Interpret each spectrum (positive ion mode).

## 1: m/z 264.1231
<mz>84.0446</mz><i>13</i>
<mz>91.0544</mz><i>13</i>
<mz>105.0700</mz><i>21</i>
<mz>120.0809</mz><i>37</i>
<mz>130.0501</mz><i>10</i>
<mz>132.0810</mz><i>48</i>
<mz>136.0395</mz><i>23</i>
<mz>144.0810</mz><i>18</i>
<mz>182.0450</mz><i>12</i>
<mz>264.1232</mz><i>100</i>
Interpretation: Composition C14H18NO4+; not identified further. RT = 4.3 min.
Assigned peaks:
  84.0446 C4H6NO+
  91.0544 C7H7+
  105.0700 C8H9+
  120.0809 C8H10N+
  130.0501 C5H8NO3+
  132.0810 C9H10N+
  136.0395 C7H6NO2+
  144.0810 C10H10N+
  182.0450 C8H8NO4+
  264.1232 precursor

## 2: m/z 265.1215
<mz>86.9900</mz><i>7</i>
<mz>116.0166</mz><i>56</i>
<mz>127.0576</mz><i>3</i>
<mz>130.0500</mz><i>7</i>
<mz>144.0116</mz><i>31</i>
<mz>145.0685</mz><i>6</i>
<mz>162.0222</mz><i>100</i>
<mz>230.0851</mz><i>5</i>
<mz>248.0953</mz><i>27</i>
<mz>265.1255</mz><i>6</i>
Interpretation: Composition C10H21N2O4S+; not identified further. Likely class: Carboxylic acids and derivatives. RT = 4.7 min.
Assigned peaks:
  86.9900 C3H3OS+
  116.0166 C4H6NOS+
  130.0500 C5H8NO3+
  144.0116 C5H6NO2S+
  145.0685 C7H13OS+
  162.0222 C5H8NO3S+
  230.0851 C10H16NO3S+
  248.0953 C10H18NO4S+
Chance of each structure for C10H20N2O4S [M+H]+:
  3-methylbutanol-cysteinylglycinezwitterion, CC(C)(CCO)SCC(N)C(=O)NCC(=O)O (0.17)
  not listed (0.83)

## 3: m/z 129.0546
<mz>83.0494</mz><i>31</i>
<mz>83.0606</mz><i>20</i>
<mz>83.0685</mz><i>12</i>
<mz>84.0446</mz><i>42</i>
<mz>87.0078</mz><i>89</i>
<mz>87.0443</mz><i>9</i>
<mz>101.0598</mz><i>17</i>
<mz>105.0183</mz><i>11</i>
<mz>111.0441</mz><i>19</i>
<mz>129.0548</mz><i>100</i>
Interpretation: Composition C6H9O3+; not identified further. RT = 4.8 min.
Assigned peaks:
  83.0494 C5H7O+
  87.0078 C3H3O3+
  87.0443 C4H7O2+
  101.0598 C5H9O2+
  111.0441 C6H7O2+
  129.0548 precursor
Chance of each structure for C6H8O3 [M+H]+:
  6-methyloxane-2,4-dione, CC1CC(=O)CC(=O)O1 (0.09)
  2-ethyl-3-hydroxy-2H-furan-5-one, CCC1OC(=O)C=C1O (0.05)
  not listed (0.86)

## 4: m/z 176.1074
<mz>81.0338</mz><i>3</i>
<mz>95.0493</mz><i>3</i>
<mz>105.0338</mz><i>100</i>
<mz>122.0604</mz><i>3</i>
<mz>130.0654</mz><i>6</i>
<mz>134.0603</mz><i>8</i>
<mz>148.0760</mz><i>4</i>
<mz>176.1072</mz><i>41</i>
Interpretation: Composition C11H14NO+; not identified further. RT = 5.2 min.
Assigned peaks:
  105.0338 C7H5O+
  130.0654 C9H8N+
  134.0603 C8H8NO+
  176.1072 precursor

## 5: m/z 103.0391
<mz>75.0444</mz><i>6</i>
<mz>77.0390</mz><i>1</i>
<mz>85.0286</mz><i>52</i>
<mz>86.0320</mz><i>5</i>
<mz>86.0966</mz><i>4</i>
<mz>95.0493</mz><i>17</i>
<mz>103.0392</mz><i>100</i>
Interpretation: C4H7O3+; most likely C4H6O3 as [M+H]+. No structure assigned. RT = 4.6 min.
Assigned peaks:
  75.0444 C3H7O2+
  85.0286 C4H5O2+
  103.0392 precursor
Chance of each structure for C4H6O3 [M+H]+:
  Acetoacetic acid, CC(=O)CC(=O)O (0.20)
  3-hydroxyoxolan-2-one, O=C1OCCC1O (0.07)
  O=C1CC(O)CO1 (0.05)
  2-Oxobutyric acid, CCC(=O)C(=O)O (0.04)
  not listed (0.64)

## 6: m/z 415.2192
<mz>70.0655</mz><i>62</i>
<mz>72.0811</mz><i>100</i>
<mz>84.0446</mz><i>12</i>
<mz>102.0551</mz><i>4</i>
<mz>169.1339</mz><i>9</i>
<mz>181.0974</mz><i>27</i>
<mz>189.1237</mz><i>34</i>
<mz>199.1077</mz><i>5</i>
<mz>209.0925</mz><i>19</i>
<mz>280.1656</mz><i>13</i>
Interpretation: C18H31N4O7+; most likely C18H30N4O7 as [M+H]+. No structure assigned. Likely class: Polypeptides. RT = 5.0 min.
Assigned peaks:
  70.0655 C4H8N+
  72.0811 C4H10N+
  84.0446 C4H6NO+
  169.1339 C9H17N2O+
  181.0974 C9H13N2O2+
  189.1237 C8H17N2O3+
  199.1077 C9H15N2O3+
  209.0925 C10H13N2O3+
  280.1656 C14H22N3O3+
Chance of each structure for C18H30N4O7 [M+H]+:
  CC(NC(=O)C(NC(=O)C1CCCN1C(=O)C(N)CCC(=O)O)C(C)C)C(=O)O (in silico) (0.15)
  not listed (0.85)

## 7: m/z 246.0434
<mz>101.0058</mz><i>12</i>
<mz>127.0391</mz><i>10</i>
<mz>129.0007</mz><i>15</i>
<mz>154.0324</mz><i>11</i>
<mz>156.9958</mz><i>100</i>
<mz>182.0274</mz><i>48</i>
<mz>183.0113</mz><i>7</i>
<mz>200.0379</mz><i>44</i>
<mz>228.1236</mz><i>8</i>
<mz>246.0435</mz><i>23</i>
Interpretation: C9H12NO5S+; most likely C9H11NO5S as [M+H]+. No structure assigned. Likely class: Carboxylic acids and derivatives. RT = 5.1 min.
Assigned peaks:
  101.0058 C4H5OS+
  127.0391 C6H7O3+
  129.0007 C5H5O2S+
  154.0324 C7H8NOS+
  156.9958 C6H5O3S+
  182.0274 C8H8NO2S+
  183.0113 C8H7O3S+
  200.0379 C8H10NO3S+
  246.0435 precursor
Chance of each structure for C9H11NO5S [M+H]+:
  NC(CSCc1cc(=O)c(O)co1)C(=O)O (0.10)
  NC(CSc1cc(O)c(O)cc1O)C(=O)O (in silico) (0.05)
  NC(CSc1cc(O)cc(O)c1O)C(=O)O (in silico) (0.04)
  NC(CSc1c(O)cc(O)cc1O)C(=O)O (in silico) (0.03)
  not listed (0.78)

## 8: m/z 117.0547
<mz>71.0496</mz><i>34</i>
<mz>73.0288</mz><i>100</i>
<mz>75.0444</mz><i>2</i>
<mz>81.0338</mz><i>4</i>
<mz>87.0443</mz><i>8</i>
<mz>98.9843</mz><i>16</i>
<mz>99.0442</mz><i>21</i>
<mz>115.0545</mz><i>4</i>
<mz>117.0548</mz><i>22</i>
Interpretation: C5H9O3+; most likely C5H8O3 as [M+H]+. No structure assigned. RT = 5.1 min.
Assigned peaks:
  71.0496 C4H7O+
  73.0288 C3H5O2+
  81.0338 C5H5O+
  87.0443 C4H7O2+
  99.0442 C5H7O2+
  117.0548 precursor

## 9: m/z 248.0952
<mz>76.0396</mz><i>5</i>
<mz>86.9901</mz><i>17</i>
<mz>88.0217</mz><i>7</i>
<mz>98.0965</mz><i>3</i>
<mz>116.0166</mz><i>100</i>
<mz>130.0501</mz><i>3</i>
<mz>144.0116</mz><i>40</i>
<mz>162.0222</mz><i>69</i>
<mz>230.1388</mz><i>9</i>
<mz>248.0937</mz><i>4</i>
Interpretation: Composition C10H18NO4S+; not identified further. Another ion of the same compound would help confirm this. RT = 4.9 min.
Assigned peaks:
  76.0396 C2H6NO2+
  86.9901 C3H3OS+
  88.0217 C3H6NS+
  116.0166 C4H6NOS+
  144.0116 C5H6NO2S+
  162.0222 C5H8NO3S+
  248.0937 precursor

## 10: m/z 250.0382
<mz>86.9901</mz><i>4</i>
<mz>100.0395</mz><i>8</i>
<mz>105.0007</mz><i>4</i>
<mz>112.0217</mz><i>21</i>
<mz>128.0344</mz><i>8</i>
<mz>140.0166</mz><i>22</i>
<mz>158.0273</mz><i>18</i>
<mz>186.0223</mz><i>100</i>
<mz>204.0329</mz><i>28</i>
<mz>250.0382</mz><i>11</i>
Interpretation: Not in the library, but it fragments like a known compound (O=C(O)CCC(NC(CS)C(=O)O)C(=O)O) offset by -2.0157 = -H2. (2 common, 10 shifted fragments) That gives C8H11NO6S ([M+H]+). Suggests two fewer hydrogens (one more ring or double bond). The scaffold is a hypothesis. RT = 5.0 min.
Assigned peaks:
  86.9901 C3H3OS+
  100.0395 C4H6NO2+
  105.0007 C3H5O2S+
  112.0217 C5H6NS+
  128.0344 C5H6NO3+
  140.0166 C6H6NOS+
  158.0273 C6H8NO2S+
  186.0223 C7H8NO3S+
  204.0329 C7H10NO4S+
  250.0382 precursor

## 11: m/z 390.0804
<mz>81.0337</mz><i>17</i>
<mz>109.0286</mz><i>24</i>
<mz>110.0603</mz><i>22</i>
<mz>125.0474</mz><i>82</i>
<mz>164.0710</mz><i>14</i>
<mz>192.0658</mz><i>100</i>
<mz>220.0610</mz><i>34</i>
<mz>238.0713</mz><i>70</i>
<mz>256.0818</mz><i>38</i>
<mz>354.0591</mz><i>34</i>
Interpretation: C11H21NO12P+; most likely C11H20NO12P as [M+H]+. No structure assigned. RT = 5.1 min.
Assigned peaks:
  81.0337 C5H5O+
  109.0286 C6H5O2+
  110.0603 C6H8NO+
  125.0474 C6H7NO2+•
  164.0710 C9H10NO2+
  192.0658 C10H10NO3+
  354.0591 C11H17NO10P+
Chance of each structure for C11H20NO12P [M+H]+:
  O=C(O)CCC(NCC(=O)C(O)C(O)C(O)COP(=O)(O)O)C(=O)O (in silico) (0.12)
  not listed (0.88)

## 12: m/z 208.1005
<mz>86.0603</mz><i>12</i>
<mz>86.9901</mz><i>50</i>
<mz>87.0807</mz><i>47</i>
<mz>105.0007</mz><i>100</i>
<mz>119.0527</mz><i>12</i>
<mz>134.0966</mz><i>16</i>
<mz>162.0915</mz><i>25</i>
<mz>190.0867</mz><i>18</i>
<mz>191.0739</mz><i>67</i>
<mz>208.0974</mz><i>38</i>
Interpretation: C8H18NO3S+; most likely C8H17NO3S as [M+H]+. No structure assigned. RT = 4.3 min.
Assigned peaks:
  86.0603 C4H8NO+
  86.9901 C3H3OS+
  87.0807 C5H11O+
  105.0007 C3H5O2S+
  119.0527 C5H11OS+
  191.0739 C8H15O3S+
Chance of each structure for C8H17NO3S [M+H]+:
  Felinine, CC(C)(CCO)SCC(N)C(=O)O (0.36)
  2-amino-3-(5-hydroxypentylsulfanyl)propanoic acid, NC(CSCCCCCO)C(=O)O (0.12)
  3-sulfanylpentan-1-ol-cysteine, CCC(CCO)SCC(N)C(=O)O (0.05)
  S-(4-hydroxy-3-methylbutan-2-yl)-cysteine, CC(CO)C(C)SCC(N)C(=O)O (0.03)
  not listed (0.44)

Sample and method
Source: Solanum lycopersicum
Mass spectrometer: Q Exactive
This injection: extract: methanol-water (1:1); material: Seed; method: Scherzo column, positive ESI, Q Exactive
Project: Tomato Endophyte Positive Mode
